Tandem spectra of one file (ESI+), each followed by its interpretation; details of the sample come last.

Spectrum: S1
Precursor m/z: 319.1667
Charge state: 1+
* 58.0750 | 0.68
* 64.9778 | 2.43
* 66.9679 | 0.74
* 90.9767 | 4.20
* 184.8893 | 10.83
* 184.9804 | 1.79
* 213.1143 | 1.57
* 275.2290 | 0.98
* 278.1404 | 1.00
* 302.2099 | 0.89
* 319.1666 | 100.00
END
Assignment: Unknown. RT = 8.3 min

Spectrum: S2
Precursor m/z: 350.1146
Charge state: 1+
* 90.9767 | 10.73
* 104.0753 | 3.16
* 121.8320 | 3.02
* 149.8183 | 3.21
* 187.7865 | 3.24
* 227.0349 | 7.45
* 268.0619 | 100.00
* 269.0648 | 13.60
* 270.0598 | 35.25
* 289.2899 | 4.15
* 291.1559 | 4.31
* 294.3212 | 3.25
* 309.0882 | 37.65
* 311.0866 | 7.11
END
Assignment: No annotation. RT = 8.3 min

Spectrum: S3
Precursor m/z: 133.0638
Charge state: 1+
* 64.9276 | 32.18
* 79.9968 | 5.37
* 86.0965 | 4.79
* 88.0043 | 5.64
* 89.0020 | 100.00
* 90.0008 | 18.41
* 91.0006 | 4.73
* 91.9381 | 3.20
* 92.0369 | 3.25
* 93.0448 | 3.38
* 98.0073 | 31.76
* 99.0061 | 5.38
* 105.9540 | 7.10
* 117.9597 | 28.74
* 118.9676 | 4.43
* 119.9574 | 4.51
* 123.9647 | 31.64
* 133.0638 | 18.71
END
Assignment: Unknown. RT = 8.3 min

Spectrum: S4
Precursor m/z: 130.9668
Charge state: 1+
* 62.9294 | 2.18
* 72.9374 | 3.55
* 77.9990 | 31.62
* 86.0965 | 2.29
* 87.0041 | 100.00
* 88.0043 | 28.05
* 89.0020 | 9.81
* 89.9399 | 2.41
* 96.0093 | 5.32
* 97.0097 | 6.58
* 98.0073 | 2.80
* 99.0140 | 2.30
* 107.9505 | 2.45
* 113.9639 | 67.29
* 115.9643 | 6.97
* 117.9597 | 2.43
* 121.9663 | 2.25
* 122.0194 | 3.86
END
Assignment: No confident match or formula. RT = 8.5 min

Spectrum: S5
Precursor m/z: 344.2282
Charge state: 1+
* 61.9080 | 5.82
* 74.8854 | 6.07
* 89.0598 | 100.00 C4H9O2+
* 92.9800 | 6.49
* 112.0998 | 8.02
* 133.0863 | 60.79 C6H13O3+
* 134.0892 | 8.05
* 177.1123 | 8.49 C8H17O4+ (loss of C6H17NO4)
* 218.0452 | 7.36
* 219.2515 | 8.62
* 220.7852 | 6.63
* 280.8665 | 8.77
* 327.2014 | 28.98 C14H31O8+ (loss of NH3)
END
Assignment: [M+NH4]+ of C14H30O8: heptaethylene glycol, OCCOCCOCCOCCOCCOCCOCCO, or an isomer much like it. Class: Organooxygen compounds. Estimated probability 0.95. RT = 8.6 min.
Possible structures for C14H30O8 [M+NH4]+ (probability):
0.46 heptaethylene glycol, OCCOCCOCCOCCOCCOCCOCCO
0.54 other

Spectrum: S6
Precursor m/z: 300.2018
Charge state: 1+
* 81.0700 | 5.89 C6H9+
* 83.0859 | 6.11 C6H11+
* 89.0598 | 100.00 C4H9O2+
* 91.0173 | 3.87
* 133.0863 | 61.08 C6H13O3+ (loss of C6H17NO4)
* 177.1124 | 10.25
* 195.1230 | 4.36 C8H19O5+ (loss of C4H11NO2)
* 197.8914 | 6.68
* 206.8885 | 5.80
* 220.8841 | 4.26
* 224.8982 | 8.27
* 234.2594 | 4.16
* 276.8734 | 5.57
* 276.8973 | 4.86
* 277.1057 | 3.83
* 278.9018 | 4.40
* 283.1750 | 40.16 C12H27O7+ (loss of NH3)
* 289.2048 | 4.23
END
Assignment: [M+NH4]+ of C12H26O7: Hexaethylene glycol, OCCOCCOCCOCCOCCOCCO, or an isomer much like it. Class: Organooxygen compounds. Estimated probability 0.91. RT = 8.9 min.
Possible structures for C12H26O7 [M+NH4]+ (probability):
0.45 Hexaethylene glycol, OCCOCCOCCOCCOCCOCCO
0.55 other

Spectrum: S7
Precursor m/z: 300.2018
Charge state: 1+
* 61.0350 | 4.03
* 83.0857 | 4.90 C6H11+
* 89.0597 | 100.00 C4H9O2+
* 91.8886 | 6.31
* 133.0862 | 59.62 C6H13O3+ (loss of C6H17NO4)
* 138.0199 | 5.16
* 164.9205 | 7.22
* 177.1123 | 16.02
* 217.1018 | 5.26
* 226.1084 | 5.05
* 244.8155 | 4.98
* 283.1750 | 59.86 C12H27O7+ (loss of NH3)
* 284.1786 | 13.51
END
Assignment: [M+NH4]+ of C12H26O7: Hexaethylene glycol, OCCOCCOCCOCCOCCOCCO, or an isomer much like it. Class: Organooxygen compounds. Estimated probability 0.92. RT = 9.0 min.
Possible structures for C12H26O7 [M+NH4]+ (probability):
0.46 Hexaethylene glycol, OCCOCCOCCOCCOCCOCCO
0.54 other

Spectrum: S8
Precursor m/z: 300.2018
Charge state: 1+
* 89.0598 | 100.00 C4H9O2+
* 112.9878 | 6.49
* 133.0862 | 64.31 C6H13O3+ (loss of C6H17NO4)
* 143.0052 | 6.38
* 164.9203 | 10.38
* 177.1124 | 16.54
* 180.8946 | 7.86
* 209.7583 | 6.66
* 250.9087 | 8.92
* 283.1747 | 36.35 C12H27O7+ (loss of NH3)
END
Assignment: [M+NH4]+ of C12H26O7: Hexaethylene glycol, OCCOCCOCCOCCOCCOCCO, or an isomer much like it. Class: Organooxygen compounds. Estimated probability 0.92. RT = 9.2 min.
Possible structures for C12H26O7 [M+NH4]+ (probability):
0.46 Hexaethylene glycol, OCCOCCOCCOCCOCCOCCO
0.54 other

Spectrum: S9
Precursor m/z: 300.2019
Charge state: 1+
* 57.0705 | 4.42 C4H9+
* 57.9329 | 4.28
* 69.0703 | 5.16 C5H9+
* 71.0859 | 10.45 C5H11+
* 79.0803 | 4.43
* 87.0443 | 4.23 C4H7O2+
* 89.0598 | 100.00 C4H9O2+
* 95.0202 | 4.39
* 95.0852 | 5.01 C7H11+
* 97.9834 | 5.44
* 119.0856 | 4.62 C9H11+ (loss of C3H19NO7)
* 133.0863 | 45.00 C6H13O3+ (loss of C6H17NO4)
* 164.9208 | 9.82
* 177.1123 | 10.38
* 231.0258 | 5.44
* 238.0674 | 4.88
* 239.1501 | 4.70 C10H23O6+ (loss of C2H7NO)
* 283.1754 | 22.00 C12H27O7+ (loss of NH3)
END
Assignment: [M+NH4]+ of C12H26O7: Hexaethylene glycol, OCCOCCOCCOCCOCCOCCO, or an isomer much like it. Class: Organooxygen compounds. Estimated probability 0.90. RT = 9.4 min.
Possible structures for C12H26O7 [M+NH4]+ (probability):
0.45 Hexaethylene glycol, OCCOCCOCCOCCOCCOCCO
0.55 other

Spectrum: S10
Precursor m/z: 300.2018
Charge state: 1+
* 57.0704 | 4.50 C4H9+
* 61.0159 | 5.39
* 63.9019 | 4.93
* 84.8853 | 4.98
* 89.0598 | 100.00 C4H9O2+
* 90.0631 | 4.95
* 133.0862 | 39.36 C6H13O3+ (loss of C6H17NO4)
* 164.9206 | 11.48
* 177.1126 | 14.95
* 227.9421 | 5.39
* 283.1757 | 38.35 C12H27O7+ (loss of NH3)
END
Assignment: [M+NH4]+ of C12H26O7: Hexaethylene glycol, OCCOCCOCCOCCOCCOCCO, or an isomer much like it. Class: Organooxygen compounds. Estimated probability 0.92. RT = 9.5 min.
Possible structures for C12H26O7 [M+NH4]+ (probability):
0.46 Hexaethylene glycol, OCCOCCOCCOCCOCCOCCO
0.54 other

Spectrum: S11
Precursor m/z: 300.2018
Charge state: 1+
* 89.0598 | 100.00 C4H9O2+
* 89.9853 | 5.26
* 109.1013 | 5.76 C8H13+ (loss of C4H17NO7)
* 133.0864 | 52.05 C6H13O3+ (loss of C6H17NO4)
* 141.1278 | 4.55 C9H17O+ (loss of C3H13NO6)
* 164.9205 | 10.73
* 177.1123 | 13.11
* 197.8914 | 6.01
* 283.1754 | 41.28 C12H27O7+ (loss of NH3)
END
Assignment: [M+NH4]+ of C12H26O7: Hexaethylene glycol, OCCOCCOCCOCCOCCOCCO, or an isomer much like it. Class: Organooxygen compounds. Estimated probability 0.93. RT = 9.7 min.
Possible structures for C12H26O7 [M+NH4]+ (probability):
0.46 Hexaethylene glycol, OCCOCCOCCOCCOCCOCCO
0.54 other

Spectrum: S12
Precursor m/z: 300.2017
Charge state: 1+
* 51.0087 | 4.54 H3O3+
* 59.9241 | 4.24
* 89.0598 | 100.00 C4H9O2+
* 91.9565 | 5.84
* 133.0863 | 47.02 C6H13O3+ (loss of C6H17NO4)
* 134.8266 | 6.41
* 148.8930 | 5.31
* 164.9207 | 17.59
* 177.1126 | 11.68
* 183.8646 | 6.30
* 218.8645 | 5.19
* 283.1761 | 34.52 C12H27O7+ (loss of NH3)
END
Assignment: [M+NH4]+ of C12H26O7: Hexaethylene glycol, OCCOCCOCCOCCOCCOCCO, or an isomer much like it. Class: Organooxygen compounds. Estimated probability 0.97. RT = 9.9 min.
Possible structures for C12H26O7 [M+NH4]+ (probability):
0.48 Hexaethylene glycol, OCCOCCOCCOCCOCCOCCO
0.52 other

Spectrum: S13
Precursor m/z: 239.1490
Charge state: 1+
* 59.0496 | 17.09 C3H7O+ (loss of C7H16O5)
* 73.0286 | 23.89 C3H5O2+ (loss of C7H18O4)
* 74.8903 | 4.32
* 89.0598 | 100.00 C4H9O2+ (loss of C6H14O4)
* 90.9768 | 8.55
* 99.8937 | 5.55
* 105.0336 | 36.33 C7H5O+ (loss of C3H18O5)
* 133.0863 | 40.38 C6H13O3+ (loss of C4H10O3)
* 142.9482 | 6.63
* 163.0755 | 23.88
* 170.9141 | 9.67
* 185.9008 | 6.21
* 193.9305 | 10.52
* 194.9437 | 5.50
* 195.1225 | 24.99 C8H19O5+ (loss of C2H4O)
* 200.0152 | 5.70
* 215.9118 | 10.73
* 239.1495 | 6.36 precursor
END
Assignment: C10H23O6+; most likely C10H22O6 as [M+H]+. No structure assigned. Class: Organooxygen compounds. Estimated probability 0.96. RT = 9.9 min.
Possible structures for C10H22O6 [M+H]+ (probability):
0.30 pentaethylene glycol, OCCOCCOCCOCCOCCO
0.70 other

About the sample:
Organism: Homo sapiens
Acquired on: Q Exactive
Study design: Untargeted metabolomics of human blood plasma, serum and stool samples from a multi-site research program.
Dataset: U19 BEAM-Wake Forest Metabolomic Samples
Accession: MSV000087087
